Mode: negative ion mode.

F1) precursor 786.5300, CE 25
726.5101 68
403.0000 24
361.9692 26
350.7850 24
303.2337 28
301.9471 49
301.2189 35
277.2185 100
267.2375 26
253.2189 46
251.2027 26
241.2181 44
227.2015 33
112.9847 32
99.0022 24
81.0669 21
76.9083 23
[M+HCOO]- of PC 15:0_18:3, C41H76NO8P (rule-based lipid annotation). It comes off at 505 s.
Annotated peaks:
- 726.5101 C40H73NO8P- (C2H4O2 lost)
- 303.2337 C20H31O2-
- 301.2189 C20H29O2-
- 277.2185 C18H29O2-
- 253.2189 C16H29O2-
- 251.2027 C16H27O2-
- 241.2181 C15H29O2-
- 227.2015 C14H27O2-

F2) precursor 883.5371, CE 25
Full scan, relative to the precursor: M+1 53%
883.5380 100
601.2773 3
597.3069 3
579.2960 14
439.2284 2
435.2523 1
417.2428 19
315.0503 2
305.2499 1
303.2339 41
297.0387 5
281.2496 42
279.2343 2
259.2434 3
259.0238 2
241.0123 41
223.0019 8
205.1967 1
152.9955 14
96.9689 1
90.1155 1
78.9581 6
phosphatidylinositol; PI 18:1_20:4; C47H81O13P; [M-H]-. It comes off at 505 s.
Annotated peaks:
- 883.5380 precursor
- 597.3069 C27H50O12P-
- 579.2960 C27H48O11P-
- 439.2284 C30H31O3-
- 417.2428 C21H38O6P-
- 315.0503 C9H16O10P-
- 303.2339 C20H31O2-
- 297.0387 C9H14O9P-
- 281.2496 C18H33O2-
- 259.2434 C19H31-
- 259.0238 C6H12O9P-
- 241.0123 C6H10O8P-
- 223.0019 C6H8O7P-
- 152.9955 C3H6O5P-

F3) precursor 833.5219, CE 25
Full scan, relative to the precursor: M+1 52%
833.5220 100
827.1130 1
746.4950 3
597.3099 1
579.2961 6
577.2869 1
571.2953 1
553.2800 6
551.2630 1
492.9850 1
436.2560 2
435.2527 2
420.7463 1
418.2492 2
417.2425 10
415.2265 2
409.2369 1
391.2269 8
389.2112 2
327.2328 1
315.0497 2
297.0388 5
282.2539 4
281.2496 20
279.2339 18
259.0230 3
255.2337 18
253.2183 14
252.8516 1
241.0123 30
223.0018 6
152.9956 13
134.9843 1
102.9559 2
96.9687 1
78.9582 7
phosphatidylinositol; PI 34:2; C43H79O13P; [M-H]-. Only the total of carbons and double bonds is known. It comes off at 505 s.
Annotated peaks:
- 833.5220 precursor
- 579.2961 C27H48O11P-
- 553.2800 C25H46O11P-
- 551.2630 C25H44O11P-
- 435.2527 C21H40O7P-
- 417.2425 C21H38O6P-
- 415.2265 C21H36O6P-
- 391.2269 C19H36O6P-
- 389.2112 C19H34O6P-
- 315.0497 C9H16O10P-
- 297.0388 C9H14O9P-
- 281.2496 C18H33O2-
- 279.2339 C18H31O2-
- 259.0230 C6H12O9P-
- 255.2337 C16H31O2-
- 253.2183 C16H29O2-
- 241.0123 C6H10O8P-
- 223.0018 C6H8O7P-
- 152.9956 C3H6O5P-

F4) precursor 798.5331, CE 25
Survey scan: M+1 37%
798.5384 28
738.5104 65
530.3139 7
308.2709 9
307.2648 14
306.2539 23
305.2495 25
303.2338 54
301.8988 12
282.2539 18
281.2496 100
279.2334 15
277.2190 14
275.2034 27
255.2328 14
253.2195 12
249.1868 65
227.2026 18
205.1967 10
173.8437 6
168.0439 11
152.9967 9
phosphatidylcholine; PC 16:3_18:1; C42H76NO8P; [M+HCOO]-. Chain lengths come from the fragments; sn-positions and double-bond positions are open. It comes off at 506 s.
Annotated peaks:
- 798.5384 precursor
- 738.5104 C41H73NO8P- (C2H4O2 lost)
- 307.2648 C20H35O2-
- 305.2495 C20H33O2-
- 303.2338 C20H31O2-
- 281.2496 C18H33O2-
- 279.2334 C18H31O2-
- 277.2190 C18H29O2-
- 275.2034 C18H27O2-
- 255.2328 C16H31O2-
- 249.1868 C16H25O2-
- 227.2026 C14H27O2-
- 205.1967 C15H25-
- 168.0439 C4H11NO4P-
- 152.9967 C3H6O5P-

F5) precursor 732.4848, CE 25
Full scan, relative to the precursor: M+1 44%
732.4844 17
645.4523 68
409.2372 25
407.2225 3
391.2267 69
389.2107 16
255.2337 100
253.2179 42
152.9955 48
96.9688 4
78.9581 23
Lipid: PS 16:0_16:1 (C38H72NO10P, [M-H]-). Double-bond positions are not determined. It comes off at 506 s.
Annotated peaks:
- 732.4844 precursor
- 645.4523 C35H66O8P- (C3H5NO2 lost)
- 409.2372 C19H38O7P-
- 391.2267 C19H36O6P-
- 389.2107 C19H34O6P-
- 255.2337 C16H31O2-
- 253.2179 C16H29O2-
- 152.9955 C3H6O5P-

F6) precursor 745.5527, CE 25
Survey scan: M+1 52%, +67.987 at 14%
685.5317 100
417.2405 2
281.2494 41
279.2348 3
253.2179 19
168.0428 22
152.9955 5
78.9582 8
Lipid: SM 34:2;O2 (C39H77N2O6P, [M+HCOO]-). It comes off at 506 s.
Annotated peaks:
- 685.5317 C38H74N2O6P- (C2H4O2 lost)
- 281.2494 C18H33O2-
- 253.2179 C16H29O2-
- 168.0428 C4H11NO4P-

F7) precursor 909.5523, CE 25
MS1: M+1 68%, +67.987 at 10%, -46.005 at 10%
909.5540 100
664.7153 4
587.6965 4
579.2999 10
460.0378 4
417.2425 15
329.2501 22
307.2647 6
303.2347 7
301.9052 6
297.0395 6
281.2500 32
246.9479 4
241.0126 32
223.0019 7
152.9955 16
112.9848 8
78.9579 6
phosphatidylinositol; PI 18:1_22:5; C49H83O13P; [M-H]-. It comes off at 507 s.
Annotated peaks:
- 909.5540 precursor
- 417.2425 C21H38O6P-
- 329.2501 C22H33O2-
- 307.2647 C20H35O2-
- 303.2347 C20H31O2-
- 297.0395 C9H14O9P-
- 281.2500 C18H33O2-
- 241.0126 C6H10O8P-
- 223.0019 C6H8O7P-
- 152.9955 C3H6O5P-

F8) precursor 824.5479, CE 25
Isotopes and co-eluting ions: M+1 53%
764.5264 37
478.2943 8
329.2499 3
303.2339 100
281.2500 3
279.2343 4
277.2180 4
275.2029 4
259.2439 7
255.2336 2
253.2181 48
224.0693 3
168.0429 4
Head-group and chain ions give phosphatidylcholine: PC 16:1_20:4, C44H78NO8P, [M+HCOO]-. It comes off at 507 s.
Annotated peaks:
- 764.5264 C43H75NO8P- (C2H4O2 lost)
- 478.2943 C23H45NO7P-
- 303.2339 C20H31O2-
- 259.2439 C19H31-
- 253.2181 C16H29O2-
- 168.0429 C4H11NO4P-

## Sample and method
Sample origin: Homo sapiens
Instrument: ABI Sciex 6600 TripleTOF
Study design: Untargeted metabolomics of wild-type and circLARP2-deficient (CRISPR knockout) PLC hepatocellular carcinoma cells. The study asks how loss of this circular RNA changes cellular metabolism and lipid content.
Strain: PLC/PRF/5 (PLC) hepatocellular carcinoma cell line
Material: Cultured cells
Genotype: circLARP2 knockout
Sample metadata: chromatography: HILIC; ACQUITY UPLC BEH Amide (100 x 2.1mm,1.7um)
Dataset: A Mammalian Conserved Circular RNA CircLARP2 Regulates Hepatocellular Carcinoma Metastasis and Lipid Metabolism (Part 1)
